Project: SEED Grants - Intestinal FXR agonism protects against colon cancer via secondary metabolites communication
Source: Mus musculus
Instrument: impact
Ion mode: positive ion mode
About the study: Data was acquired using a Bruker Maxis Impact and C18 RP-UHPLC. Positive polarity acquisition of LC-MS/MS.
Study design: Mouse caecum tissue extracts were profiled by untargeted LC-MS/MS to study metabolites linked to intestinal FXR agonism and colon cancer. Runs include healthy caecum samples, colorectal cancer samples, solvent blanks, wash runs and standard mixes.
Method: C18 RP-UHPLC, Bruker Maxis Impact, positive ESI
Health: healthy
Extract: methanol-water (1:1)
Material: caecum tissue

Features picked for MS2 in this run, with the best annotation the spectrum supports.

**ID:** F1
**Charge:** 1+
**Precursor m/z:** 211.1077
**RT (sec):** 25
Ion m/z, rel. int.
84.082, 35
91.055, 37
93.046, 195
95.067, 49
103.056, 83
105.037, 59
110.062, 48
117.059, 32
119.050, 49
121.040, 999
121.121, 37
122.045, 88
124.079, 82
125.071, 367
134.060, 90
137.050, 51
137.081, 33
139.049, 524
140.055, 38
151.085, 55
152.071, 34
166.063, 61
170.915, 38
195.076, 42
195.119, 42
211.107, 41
Likely formula C10H14N2O3 ([M+H]+, ion C10H15N2O3+). (p = 0.92).
Structure candidates for C10H14N2O3 [M+H]+, most likely first: COCCCOC(=O)C=Cc1cnc[nH]1 (in silico), p=12%; CC(O)C(C)OC(=O)C=Cc1cnc[nH]1 (in silico), p=3%; other, p=85%
Peaks: m/z 93.046 C5H5N2+ (C5H10O3 lost); m/z 119.050 C8H7O+ (C2H8N2O2 lost); m/z 121.040 C6H5N2O+ (C4H10O2 lost); m/z 125.071 C6H9N2O+ (C4H6O2 lost); m/z 134.060 C8H8NO+ (C2H7NO2 lost); m/z 139.049 C6H7N2O2+ (C4H8O lost); m/z 195.076 C9H11N2O3+ (CH4 lost); m/z 211.107 C10H15N2O3+ (precursor)

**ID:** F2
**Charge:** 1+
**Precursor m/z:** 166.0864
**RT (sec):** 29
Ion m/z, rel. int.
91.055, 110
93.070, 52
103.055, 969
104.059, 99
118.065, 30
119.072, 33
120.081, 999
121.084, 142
Putatively Phenylalanine (C9H11NO2, [M+H]+): NC(Cc1ccccc1)C(=O)O.
Peaks: m/z 91.055 C7H7+ benzyl/tropylium; m/z 93.070 C7H9+ (C2H3NO2 lost); m/z 103.055 C8H7+ (CH5NO2 lost); m/z 120.081 C8H10N+ phenylalanine immonium

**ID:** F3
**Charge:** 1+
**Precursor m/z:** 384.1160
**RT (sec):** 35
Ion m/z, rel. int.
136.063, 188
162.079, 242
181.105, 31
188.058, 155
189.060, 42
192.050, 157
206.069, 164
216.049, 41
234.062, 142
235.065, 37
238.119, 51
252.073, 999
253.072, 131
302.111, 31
Formula C14H17N5O8, ion [M+H]+. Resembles S-N6-succinyladenosine (O=C(O)C(CC(=O)O)Nc1ncnc2c1ncn2C1OC(CO)C(O)C1O) but not peak for peak; possibly an isomer.
Peaks: m/z 136.063 C5H6N5+; m/z 162.079 C7H8N5+; m/z 188.058 C8H6N5O+ (C6H12O7 lost); m/z 192.050 C6H10NO6+ (C8H8N4O2 lost); m/z 252.073 C9H10N5O4+ (C5H8O4 lost)

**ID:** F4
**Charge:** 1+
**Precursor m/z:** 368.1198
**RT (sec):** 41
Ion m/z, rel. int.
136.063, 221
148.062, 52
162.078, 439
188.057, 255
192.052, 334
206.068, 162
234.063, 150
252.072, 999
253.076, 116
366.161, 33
Likely formula C14H17N5O7 ([M+H]+, ion C14H18N5O7+). Class: Purine nucleosides. (p = 0.98).
Structure candidates for C14H17N5O7 [M+H]+, most likely first: O=C(O)CC(Nc1ncnc2c1ncn2C1CC(O)C(CO)O1)C(=O)O (in silico), p=22%; other, p=78%
Peaks: m/z 136.063 C5H6N5+; m/z 188.057 C8H6N5O+ (C6H12O6 lost); m/z 206.068 C8H8N5O2+ (C6H10O5 lost); m/z 252.072 C9H10N5O4+ (C5H8O3 lost)

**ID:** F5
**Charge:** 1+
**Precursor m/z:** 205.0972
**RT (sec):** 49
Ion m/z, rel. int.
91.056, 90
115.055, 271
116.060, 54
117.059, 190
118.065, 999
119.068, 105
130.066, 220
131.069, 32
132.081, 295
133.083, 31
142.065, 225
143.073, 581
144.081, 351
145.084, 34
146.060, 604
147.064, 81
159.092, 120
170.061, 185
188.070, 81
Neutral formula C11H12N2O2 ([M+H]+); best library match Tryptophan, SMILES NC(Cc1c[nH]c2ccccc12)C(=O)O.
Peaks: m/z 115.055 C9H7+ (C2H6N2O2 lost); m/z 118.065 C8H8N+ (C3H5NO2 lost); m/z 130.066 C9H8N+ indolylmethyl (quinolinium); m/z 132.081 C9H10N+ (C2H3NO2 lost); m/z 142.065 C10H8N+ (CH5NO2 lost); m/z 144.081 C10H10N+ (CH3NO2 lost); m/z 146.060 C9H8NO+ (C2H5NO lost); m/z 159.092 C10H11N2+ tryptophan immonium; m/z 170.061 C11H8NO+ (H2O + NH3 lost); m/z 188.070 C11H10NO2+ (NH3 lost)

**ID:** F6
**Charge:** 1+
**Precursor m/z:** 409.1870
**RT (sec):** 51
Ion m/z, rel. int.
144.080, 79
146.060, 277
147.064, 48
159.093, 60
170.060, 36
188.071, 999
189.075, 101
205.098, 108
Ion formula C22H25N4O4+; adduct and structure open. (p = 0.99).
Structure candidates for C11H12N2O2 [2M+H]+, most likely first: Tryptophan, NC(Cc1c[nH]c2ccccc12)C(=O)O, p=30%; other, p=70%
Peaks: m/z 144.080 C10H10N+; m/z 146.060 C9H8NO+; m/z 159.093 C10H11N2+; m/z 188.071 C11H10NO2+; m/z 205.098 C11H13N2O2+

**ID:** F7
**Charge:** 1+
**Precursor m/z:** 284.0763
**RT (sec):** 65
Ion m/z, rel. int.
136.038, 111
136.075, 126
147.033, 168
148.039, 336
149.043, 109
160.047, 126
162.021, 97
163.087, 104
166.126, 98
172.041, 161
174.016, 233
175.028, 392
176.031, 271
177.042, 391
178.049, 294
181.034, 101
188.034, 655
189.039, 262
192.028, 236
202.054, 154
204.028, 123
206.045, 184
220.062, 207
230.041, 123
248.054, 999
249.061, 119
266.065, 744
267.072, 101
Likely formula C12H13NO7 ([M+H]+, ion C12H14NO7+). (p = 0.90).
Peaks: m/z 136.038 C7H6NO2+ (C5H8O5 lost); m/z 136.075 C8H10NO+ (C4H4O6 lost); m/z 148.039 C8H6NO2+ (C4H8O5 lost); m/z 172.041 C10H6NO2+ (C2H8O5 lost); m/z 178.049 C9H8NO3+ (C3H6O4 lost); m/z 181.034 C5H9O7+ (C7H5N lost); m/z 188.034 C10H6NO3+ (C2H8O4 lost); m/z 206.045 C10H8NO4+ (C2H6O3 lost); m/z 220.062 C11H10NO4+ (CH2O2 + H2O lost); m/z 248.054 C12H10NO5+ (2 H2O lost); m/z 266.065 C12H12NO6+ (H2O lost)

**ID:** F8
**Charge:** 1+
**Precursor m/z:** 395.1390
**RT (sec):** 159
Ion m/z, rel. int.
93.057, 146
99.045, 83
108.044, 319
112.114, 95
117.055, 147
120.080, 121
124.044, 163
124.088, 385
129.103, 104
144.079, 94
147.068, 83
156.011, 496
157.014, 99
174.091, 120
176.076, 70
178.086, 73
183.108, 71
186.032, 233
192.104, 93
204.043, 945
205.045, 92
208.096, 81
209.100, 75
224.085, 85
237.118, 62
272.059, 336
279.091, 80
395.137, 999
Likely formula C17H22N4O5S ([M+H]+, ion C17H23N4O5S+). (p = 0.90).
Structure candidates for C17H22N4O5S [M+H]+, most likely first: Cc1cc(C)nc(NS(=O)(=O)c2ccc(NC3CC(O)C(CO)O3)cc2)n1 (in silico), p=17%; other, p=83%
Peaks: m/z 99.045 C5H7O2+; m/z 108.044 C6H6NO+; m/z 117.055 C5H9O3+; m/z 129.103 C6H13N2O+; m/z 156.011 C6H6NO2S+; m/z 174.091 C11H12NO+; m/z 176.076 C7H14NO2S+; m/z 178.086 C10H12NO2+; m/z 183.108 C4H15N4O4+; m/z 204.043 C6H10N3O3S+ (C11H13NO2 lost); m/z 209.100 C12H17OS+ (C5H6N4O4 lost); m/z 224.085 C10H14N3OS+ (C7H9NO4 lost); m/z 272.059 C11H14NO5S+ (C6H9N3 lost); m/z 279.091 C12H15N4O2S+ (C5H8O3 lost); m/z 395.137 C17H23N4O5S+ (precursor)

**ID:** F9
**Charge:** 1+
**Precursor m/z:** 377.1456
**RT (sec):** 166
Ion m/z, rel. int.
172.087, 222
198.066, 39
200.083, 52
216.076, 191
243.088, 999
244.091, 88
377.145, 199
Level 2: Riboflavin | C17H20N4O6 | [M+H]+ | Cc1cc2nc3c(O)nc(=O)nc-3n(CC(O)C(O)C(O)CO)c2cc1C.
Peaks: m/z 172.087 C10H10N3+; m/z 198.066 C11H8N3O+ (C6H13NO5 lost); m/z 200.083 C11H10N3O+ (C6H11NO5 lost); m/z 216.076 C11H10N3O2+ (C6H11NO4 lost); m/z 377.145 C17H21N4O6+ (precursor)

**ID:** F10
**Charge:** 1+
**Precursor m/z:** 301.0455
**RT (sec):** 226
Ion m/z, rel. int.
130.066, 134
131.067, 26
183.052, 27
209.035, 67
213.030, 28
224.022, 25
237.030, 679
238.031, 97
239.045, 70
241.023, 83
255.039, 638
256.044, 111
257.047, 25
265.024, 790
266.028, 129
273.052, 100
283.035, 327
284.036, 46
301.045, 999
Likely formula C14H8N2O6 ([M+H]+, ion C14H9N2O6+). (p = 0.98).
Structure candidates for C14H8N2O6 [M+H]+, most likely first: Cinnabarinic acid, Nc1c(C(=O)O)c2nc3c(C(=O)O)cccc3oc-2cc1=O, p=30%; 4,9-dihydroxyphenazine-1,6-dicarboxylic acid, O=C(O)c1ccc(O)c2nc3c(C(=O)O)ccc(O)c3nc12, p=15%; O=C(O)c1c[nH]c2c3c(ccc2c1=O)C(=O)C(C(=O)O)C=N3, p=9%; 1,4-dihydroxyphenazine-2,3-dicarboxylic acid, O=C(O)c1c(C(=O)O)c(O)c2nc3ccccc3nc2c1O, p=7%; O=C(O)c1c[nH]c2c(ccc3[nH]cc(C(=O)O)c(=O)c32)c1=O, p=6%; other, p=33%
Peaks: m/z 239.045 C13H7N2O3+ (CH2O3 lost); m/z 255.039 C13H7N2O4+ (CH2O2 lost); m/z 273.052 C13H9N2O5+ (CO lost); m/z 301.045 C14H9N2O6+ (precursor)

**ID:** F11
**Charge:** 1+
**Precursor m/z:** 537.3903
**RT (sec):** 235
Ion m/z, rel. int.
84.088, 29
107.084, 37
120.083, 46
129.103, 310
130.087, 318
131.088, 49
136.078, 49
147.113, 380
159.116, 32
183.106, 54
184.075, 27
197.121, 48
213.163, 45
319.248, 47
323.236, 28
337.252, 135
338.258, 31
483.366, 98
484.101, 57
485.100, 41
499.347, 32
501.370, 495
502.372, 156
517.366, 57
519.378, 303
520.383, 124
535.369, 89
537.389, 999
Likely formula C30H52N2O6 ([M+H]+, ion C30H53N2O6+). Class: Steroids and steroid derivatives. (p = 0.95).
Peaks: m/z 129.103 C6H13N2O+; m/z 130.087 C6H12NO2+; m/z 147.113 C6H15N2O2+; m/z 159.116 C12H15+; m/z 184.075 C12H10NO+; m/z 213.163 C16H21+; m/z 319.248 C17H35O5+; m/z 323.236 C18H31N2O3+; m/z 483.366 C28H51O6+ (C2H2N2 lost); m/z 501.370 C30H49N2O4+ (2 H2O lost); m/z 519.378 C30H51N2O5+ (H2O lost); m/z 537.389 C30H53N2O6+ (precursor)

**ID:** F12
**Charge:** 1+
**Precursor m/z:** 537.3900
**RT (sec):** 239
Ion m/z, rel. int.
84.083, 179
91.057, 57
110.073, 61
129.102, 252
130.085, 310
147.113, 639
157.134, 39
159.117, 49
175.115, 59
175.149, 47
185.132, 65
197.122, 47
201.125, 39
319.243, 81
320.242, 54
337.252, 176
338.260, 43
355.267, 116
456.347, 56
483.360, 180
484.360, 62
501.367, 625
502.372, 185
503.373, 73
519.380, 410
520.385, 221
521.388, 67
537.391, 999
Likely formula C30H52N2O6 ([M+H]+, ion C30H53N2O6+). (p = 0.96).
Peaks: m/z 129.102 C6H13N2O+; m/z 147.113 C6H15N2O2+; m/z 157.134 C8H17N2O+; m/z 159.117 C12H15+; m/z 175.149 C13H19+; m/z 185.132 C14H17+; m/z 201.125 C9H17N2O3+; m/z 320.242 C16H34NO5+; m/z 337.252 C19H33N2O3+; m/z 456.347 C29H46NO3+ (CH7NO3 lost); m/z 483.360 C30H47N2O3+ (3 H2O lost); m/z 501.367 C30H49N2O4+ (2 H2O lost); m/z 519.380 C30H51N2O5+ (H2O lost); m/z 537.391 C30H53N2O6+ (precursor)

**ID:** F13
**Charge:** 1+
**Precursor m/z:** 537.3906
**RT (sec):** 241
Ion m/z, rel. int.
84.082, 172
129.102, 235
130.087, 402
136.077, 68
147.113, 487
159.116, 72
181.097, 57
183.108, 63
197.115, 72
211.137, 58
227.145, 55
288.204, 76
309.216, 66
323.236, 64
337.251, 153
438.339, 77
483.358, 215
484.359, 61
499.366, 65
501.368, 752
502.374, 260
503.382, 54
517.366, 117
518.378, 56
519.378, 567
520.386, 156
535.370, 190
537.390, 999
Likely formula C30H52N2O6 ([M+H]+, ion C30H53N2O6+). (p = 0.95).
Peaks: m/z 84.082 C5H10N+; m/z 129.102 C6H13N2O+; m/z 130.087 C6H12NO2+; m/z 136.077 C8H10NO+; m/z 147.113 C6H15N2O2+; m/z 159.116 C12H15+; m/z 181.097 C9H13N2O2+; m/z 197.115 C6H17N2O5+; m/z 227.145 C16H19O+; m/z 309.216 C17H29N2O3+; m/z 323.236 C18H31N2O3+; m/z 337.251 C19H33N2O3+; m/z 438.339 C29H44NO2+ (CH9NO4 lost); m/z 483.358 C30H47N2O3+ (3 H2O lost); m/z 501.368 C30H49N2O4+ (2 H2O lost); m/z 519.378 C30H51N2O5+ (H2O lost); m/z 537.390 C30H53N2O6+ (precursor)

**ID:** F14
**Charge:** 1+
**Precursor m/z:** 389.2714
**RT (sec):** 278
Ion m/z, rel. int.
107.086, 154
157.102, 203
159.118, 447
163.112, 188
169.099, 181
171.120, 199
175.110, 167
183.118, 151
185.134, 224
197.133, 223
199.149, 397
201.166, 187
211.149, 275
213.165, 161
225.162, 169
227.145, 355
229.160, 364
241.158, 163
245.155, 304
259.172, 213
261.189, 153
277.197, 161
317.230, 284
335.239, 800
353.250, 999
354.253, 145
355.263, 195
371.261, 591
Ion formula C24H37O4+; adduct and structure open. (p = 1.00).
Peaks: m/z 107.086 C8H11+; m/z 157.102 C12H13+; m/z 159.118 C12H15+; m/z 163.112 C11H15O+; m/z 183.118 C14H15+; m/z 185.134 C14H17+; m/z 197.133 C15H17+ (C9H20O4 lost); m/z 199.149 C15H19+ (C9H18O4 lost); m/z 211.149 C16H19+ (C8H18O4 lost); m/z 213.165 C16H21+ (C8H16O4 lost); m/z 227.145 C16H19O+ (C8H18O3 lost); m/z 229.160 C16H21O+ (C8H16O3 lost); m/z 241.158 C17H21O+ (C7H16O3 lost); m/z 245.155 C16H21O2+ (C8H16O2 lost); m/z 277.197 C21H25+ (C3H12O4 lost); m/z 335.239 C24H31O+ (3 H2O lost); m/z 353.250 C24H33O2+ (2 H2O lost); m/z 371.261 C24H35O3+ (H2O lost)

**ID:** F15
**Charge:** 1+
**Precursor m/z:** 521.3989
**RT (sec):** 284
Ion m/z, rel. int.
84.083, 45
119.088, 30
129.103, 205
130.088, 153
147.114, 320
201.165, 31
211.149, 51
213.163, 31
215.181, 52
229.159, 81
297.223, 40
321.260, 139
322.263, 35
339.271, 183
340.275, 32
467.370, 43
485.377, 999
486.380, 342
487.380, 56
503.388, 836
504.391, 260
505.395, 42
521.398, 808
C30H52N2O5, seen as [M+H]+. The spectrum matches Lys-DCA, CC(CCC(=O)NC(CCCCN)C(=O)O)C1CCC2C3CCC4CC(O)CCC4(C)C3CC(O)C12C (MSI level 2). Alternative with the same formula: Lys-CDCA (CC(CCC(=O)NC(CCCCN)C(=O)O)C1CCC2C3C(O)CC4CC(O)CCC4(C)C3CCC12C).
Peaks: m/z 129.103 C6H13N2O+; m/z 130.088 C6H12NO2+; m/z 147.114 C6H15N2O2+; m/z 201.165 C15H21+; m/z 211.149 C16H19+; m/z 213.163 C16H21+; m/z 215.181 C16H23+; m/z 229.159 C16H21O+; m/z 485.377 C30H49N2O3+ (2 H2O lost); m/z 503.388 C30H51N2O4+ (H2O lost); m/z 521.398 C30H53N2O5+ (precursor)
